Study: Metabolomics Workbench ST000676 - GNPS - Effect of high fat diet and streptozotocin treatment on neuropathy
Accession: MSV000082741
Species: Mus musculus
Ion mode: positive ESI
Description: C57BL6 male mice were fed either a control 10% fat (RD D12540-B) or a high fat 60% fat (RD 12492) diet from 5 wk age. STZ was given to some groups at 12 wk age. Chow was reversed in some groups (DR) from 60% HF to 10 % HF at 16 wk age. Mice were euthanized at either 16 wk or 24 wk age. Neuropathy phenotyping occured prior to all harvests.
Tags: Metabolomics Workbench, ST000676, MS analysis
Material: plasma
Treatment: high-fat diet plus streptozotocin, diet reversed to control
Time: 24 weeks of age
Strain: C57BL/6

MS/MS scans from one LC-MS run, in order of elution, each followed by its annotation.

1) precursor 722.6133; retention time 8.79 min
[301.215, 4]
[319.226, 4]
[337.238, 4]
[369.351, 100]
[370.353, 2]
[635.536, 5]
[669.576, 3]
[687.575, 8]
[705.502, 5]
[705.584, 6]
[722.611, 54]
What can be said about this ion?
[M+NH4]+ of CE 20:4;O2, C47H76O4.
Annotated peaks: 369.351 = C27H45+; 635.536 = C43H71O3+ (C4H9NO lost); 687.575 = C47H75O3+ (H2O + NH3 lost); 705.584 = C47H77O4+ (NH3 lost); 722.611 = C47H80NO4+ precursor

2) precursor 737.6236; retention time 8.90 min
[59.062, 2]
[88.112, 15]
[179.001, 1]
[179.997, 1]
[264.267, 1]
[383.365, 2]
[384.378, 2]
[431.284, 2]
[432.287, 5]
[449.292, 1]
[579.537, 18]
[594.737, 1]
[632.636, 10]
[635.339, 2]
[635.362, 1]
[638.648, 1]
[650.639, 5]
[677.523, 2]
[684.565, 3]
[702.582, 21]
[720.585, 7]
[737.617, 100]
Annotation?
The ion is C47H81N2O4+. Another ion of the same compound would help confirm this.
Annotated peaks: 88.112 = C5H14N+; 264.267 = C18H34N+; 579.537 = C37H71O4+ (C10H10N2 lost); 684.565 = C47H74NO2+ (2 H2O + NH3 lost); 702.582 = C47H76NO3+ (H2O + NH3 lost); 720.585 = C47H78NO4+ (NH3 lost); 737.617 = C47H81N2O4+ precursor

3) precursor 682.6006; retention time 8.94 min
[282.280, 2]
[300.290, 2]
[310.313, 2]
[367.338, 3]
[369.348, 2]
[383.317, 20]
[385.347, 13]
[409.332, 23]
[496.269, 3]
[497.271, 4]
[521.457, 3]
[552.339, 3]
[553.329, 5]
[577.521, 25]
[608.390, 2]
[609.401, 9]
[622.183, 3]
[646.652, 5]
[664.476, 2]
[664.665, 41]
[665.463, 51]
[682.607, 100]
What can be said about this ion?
triacylglycerol; TG 38:1; C41H76O6; [M+NH4]+.
Annotated peaks: 367.338 = C27H43+; 369.348 = C27H45+; 383.317 = C23H43O4+; 409.332 = C25H45O4+; 521.457 = C33H61O4+ (C8H19NO2 lost); 577.521 = C37H69O4+ (C4H11NO2 lost)

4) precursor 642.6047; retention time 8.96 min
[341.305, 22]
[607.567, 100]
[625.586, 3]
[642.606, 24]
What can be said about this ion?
Tentative composition C39H80NO5+.
Annotated peaks: 341.305 = C21H41O3+; 607.567 = C39H75O4+ (H2O + NH3 lost); 642.606 = C39H80NO5+ precursor

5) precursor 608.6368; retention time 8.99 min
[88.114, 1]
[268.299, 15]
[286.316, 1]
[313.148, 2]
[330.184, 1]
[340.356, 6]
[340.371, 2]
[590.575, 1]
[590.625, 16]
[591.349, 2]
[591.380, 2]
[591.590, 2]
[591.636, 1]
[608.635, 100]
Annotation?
Likely formula C40H81NO2 ([M+H]+, ion C40H82NO2+). Likely class: Fatty Acyls.
Structure candidates for C40H81NO2 [M+H]+, most likely first: N-[(2S,3R)-3-hydroxyoctadecan-2-yl]docosanamide, CCCCCCCCCCCCCCCCCCCCCC(=O)NC(C)C(O)CCCCCCCCCCCCCCC, p=0.30; CCCCCCCCCCCCCCCCCCCCCC(=O)NC(CO)CCCCCCCCCCCCCCCC (in silico), p=0.05; something else, p=0.65
Annotated peaks: 268.299 = C18H38N+; 340.356 = C22H46NO+; 590.625 = C40H80NO+ (H2O lost); 608.635 = C40H82NO2+ precursor

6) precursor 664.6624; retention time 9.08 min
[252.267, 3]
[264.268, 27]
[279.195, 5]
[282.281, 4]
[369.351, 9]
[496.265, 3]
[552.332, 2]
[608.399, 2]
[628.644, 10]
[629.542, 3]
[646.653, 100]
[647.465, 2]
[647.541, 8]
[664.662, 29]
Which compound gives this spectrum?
Likely formula C43H85NO3 ([M+H]+, ion C43H86NO3+). Likely class: Sphingolipids.
Annotated peaks: 264.268 = C18H34N+; 282.281 = C18H36NO+; 646.653 = C43H84NO2+ (H2O lost); 664.662 = C43H86NO3+ precursor

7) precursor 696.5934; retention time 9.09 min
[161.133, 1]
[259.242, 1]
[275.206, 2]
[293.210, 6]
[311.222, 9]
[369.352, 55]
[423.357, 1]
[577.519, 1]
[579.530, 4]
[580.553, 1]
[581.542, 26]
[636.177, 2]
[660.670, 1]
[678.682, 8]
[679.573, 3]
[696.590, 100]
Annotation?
The ion is C45H78NO4+. Likely class: Steroids and steroid derivatives.
Annotated peaks: 293.210 = C18H29O3+; 311.222 = C18H31O4+; 369.352 = C27H45+; 579.530 = C37H71O4+ (C8H7N lost); 696.590 = C45H78NO4+ precursor

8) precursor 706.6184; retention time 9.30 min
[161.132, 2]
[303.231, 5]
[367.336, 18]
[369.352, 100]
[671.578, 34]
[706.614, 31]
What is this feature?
[M+NH4]+ of CE 20:4;O, C47H76O3.
Annotated peaks: 303.231 = C20H31O2+; 367.336 = C27H43+; 369.352 = C27H45+; 671.578 = C47H75O2+ (H2O + NH3 lost); 706.614 = C47H80NO3+ precursor
